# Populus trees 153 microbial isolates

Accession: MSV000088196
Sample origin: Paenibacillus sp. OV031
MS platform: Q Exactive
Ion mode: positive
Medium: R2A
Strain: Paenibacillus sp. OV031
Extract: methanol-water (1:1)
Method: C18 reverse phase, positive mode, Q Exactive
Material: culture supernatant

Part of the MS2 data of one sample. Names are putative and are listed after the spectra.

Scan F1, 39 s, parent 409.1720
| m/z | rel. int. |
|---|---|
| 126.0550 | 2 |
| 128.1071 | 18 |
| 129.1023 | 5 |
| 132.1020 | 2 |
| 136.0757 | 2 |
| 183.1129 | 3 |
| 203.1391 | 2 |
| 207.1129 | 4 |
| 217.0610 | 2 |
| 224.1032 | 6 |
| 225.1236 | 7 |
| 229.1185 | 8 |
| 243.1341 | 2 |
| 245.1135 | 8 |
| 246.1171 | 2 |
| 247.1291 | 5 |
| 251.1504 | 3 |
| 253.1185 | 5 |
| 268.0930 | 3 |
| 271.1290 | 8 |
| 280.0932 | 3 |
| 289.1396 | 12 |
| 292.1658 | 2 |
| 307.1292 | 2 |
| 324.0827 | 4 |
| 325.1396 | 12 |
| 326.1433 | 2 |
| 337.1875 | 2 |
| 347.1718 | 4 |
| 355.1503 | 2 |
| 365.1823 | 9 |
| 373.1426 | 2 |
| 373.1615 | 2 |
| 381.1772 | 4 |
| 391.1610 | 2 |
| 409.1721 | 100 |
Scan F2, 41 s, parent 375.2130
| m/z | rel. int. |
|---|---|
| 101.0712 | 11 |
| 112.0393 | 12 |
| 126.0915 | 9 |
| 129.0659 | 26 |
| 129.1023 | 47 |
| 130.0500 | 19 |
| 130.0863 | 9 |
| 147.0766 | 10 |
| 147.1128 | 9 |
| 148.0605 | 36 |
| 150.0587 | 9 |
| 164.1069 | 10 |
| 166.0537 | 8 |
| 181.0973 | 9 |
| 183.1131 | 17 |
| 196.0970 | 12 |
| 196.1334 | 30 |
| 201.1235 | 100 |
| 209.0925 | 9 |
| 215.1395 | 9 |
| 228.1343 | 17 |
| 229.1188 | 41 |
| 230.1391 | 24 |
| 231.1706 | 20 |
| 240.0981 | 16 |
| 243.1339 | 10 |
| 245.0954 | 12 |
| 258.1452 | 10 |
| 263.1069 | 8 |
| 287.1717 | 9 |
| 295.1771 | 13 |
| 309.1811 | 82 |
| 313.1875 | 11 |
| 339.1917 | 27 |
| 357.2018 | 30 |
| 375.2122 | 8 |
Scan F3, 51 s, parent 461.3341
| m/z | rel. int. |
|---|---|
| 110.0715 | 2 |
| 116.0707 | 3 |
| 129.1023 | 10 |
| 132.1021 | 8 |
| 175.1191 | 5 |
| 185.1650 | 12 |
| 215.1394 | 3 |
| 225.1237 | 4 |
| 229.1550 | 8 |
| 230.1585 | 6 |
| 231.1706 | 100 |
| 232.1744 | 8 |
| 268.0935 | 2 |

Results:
F1 (409.1720): Tentative composition C18H25N4O7+.
Peaks: 409.1721 C18H25N4O7+ precursor; 391.1610 C18H23N4O6+ (H2O lost); 381.1772 C17H25N4O6+ (CO lost); 365.1823 C17H25N4O5+ (CO2 lost); 355.1503 C16H23N2O7+ (C2H2N2 lost); 347.1718 C17H23N4O4+ (CH2O3 lost); 337.1875 C16H25N4O4+ (C2O3 lost); 325.1396 C15H21N2O6+ (C3H4N2O lost); 324.0827 C13H14N3O7+ (C5H11N lost); 307.1292 C15H19N2O5+; 292.1658 C15H22N3O3+; 289.1396 C12H21N2O6+; 280.0932 C12H14N3O5+; 271.1290 C12H19N2O5+; 268.0930 C11H14N3O5+; 253.1185 C12H17N2O4+; 251.1504 C12H19N4O2+; 247.1291 C10H19N2O5+; 245.1135 C10H17N2O5+; 243.1341 C11H19N2O4+; 229.1185 C10H17N2O4+; 225.1236 C11H17N2O3+; 224.1032 C10H14N3O3+; 217.0610 C11H9N2O3+; 207.1129 C11H15N2O2+; 203.1391 C9H19N2O3+; 183.1129 C9H15N2O2+; 136.0757 C8H10NO+; 132.1020 C6H14NO2+; 128.1071 C7H14NO+; 126.0550 C6H8NO2+
F2 (375.2130): C17H31N2O7+; most likely C17H30N2O7 as [M+H]+. No structure assigned.
Peaks: 375.2122 C17H31N2O7+ precursor; 357.2018 C17H29N2O6+ (H2O lost); 339.1917 C17H27N2O5+ (2 H2O lost); 313.1875 C16H27NO5+•; 309.1811 C16H25N2O4+ (CH6O3 lost); 295.1771 C16H25NO4+•; 243.1339 C11H19N2O4+; 231.1706 C11H23N2O3+; 230.1391 C11H20NO4+; 229.1188 C10H17N2O4+; 215.1395 C10H19N2O3+; 201.1235 C9H17N2O3+; 196.1334 C11H18NO2+; 196.0970 C10H14NO3+; 183.1131 C9H15N2O2+; 181.0973 C9H13N2O2+; 164.1069 C10H14NO+; 148.0605 C5H10NO4+; 147.1128 C6H15N2O2+; 147.0766 C5H11N2O3+; 130.0863 C6H12NO2+; 130.0500 C5H8NO3+; 129.0659 C5H9N2O2+; 126.0915 C7H12NO+; 112.0393 C5H6NO2+; 101.0712 C4H9N2O+
F3 (461.3341): Composition C22H45N4O6+; not identified further. Likely class: Carboxylic acids and derivatives.
Peaks: 231.1706 C11H23N2O3+; 229.1550 C11H21N2O3+; 185.1650 C10H21N2O+; 175.1191 C6H15N4O2+; 132.1021 C6H14NO2+
